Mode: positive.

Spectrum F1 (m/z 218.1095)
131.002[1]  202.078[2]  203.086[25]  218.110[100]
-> Ion C12H13FN3+, likely [M+H]+ of C12H12FN3; structure open. Estimated probability 0.91. Retention time: 7.0 min.
Peak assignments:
202.078 C11H9FN3+ (loss of CH4)
203.086 C11H10FN3+•
218.110 precursor

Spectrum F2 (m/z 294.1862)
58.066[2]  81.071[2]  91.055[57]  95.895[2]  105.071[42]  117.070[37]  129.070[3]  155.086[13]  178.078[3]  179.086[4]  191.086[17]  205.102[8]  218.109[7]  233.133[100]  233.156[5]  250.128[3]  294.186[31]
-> Composition C20H24NO+; not identified further. Class: Dibenzocycloheptenes. Estimated probability 1.00. Retention time: 7.3 min.
Peak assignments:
91.055 C7H7+
105.071 C8H9+
117.070 C9H9+
155.086 C12H11+
179.086 C14H11+
191.086 C15H11+
205.102 C16H13+ (loss of C4H11NO)
233.133 C18H17+ (loss of C2H7NO)
294.186 precursor

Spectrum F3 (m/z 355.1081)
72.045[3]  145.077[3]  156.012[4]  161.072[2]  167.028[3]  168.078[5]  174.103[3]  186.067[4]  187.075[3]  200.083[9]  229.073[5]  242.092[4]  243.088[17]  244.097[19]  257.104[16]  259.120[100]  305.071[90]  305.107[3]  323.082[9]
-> Ion C14H19N4O5S+, likely [M+H]+ of C14H18N4O5S; structure open. Estimated probability 0.96. Retention time: 7.5 min.
Peak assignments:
168.078 C7H10N3O2+
186.067 C10H8N3O+
200.083 C11H10N3O+
229.073 C11H9N4O2+
243.088 C12H11N4O2+
244.097 C12H12N4O2+•
257.104 C13H13N4O2+ (loss of CH6O3S)
259.120 C13H15N4O2+ (loss of CH4O3S)
305.071 C13H13N4O3S+ (loss of CH6O2)
323.082 C13H15N4O4S+ (loss of CH4O)

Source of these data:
Acquired on: Q Exactive
Sample metadata: run type: pooled QC; method: C18 reverse phase, positive ESI, Q Exactive
Title: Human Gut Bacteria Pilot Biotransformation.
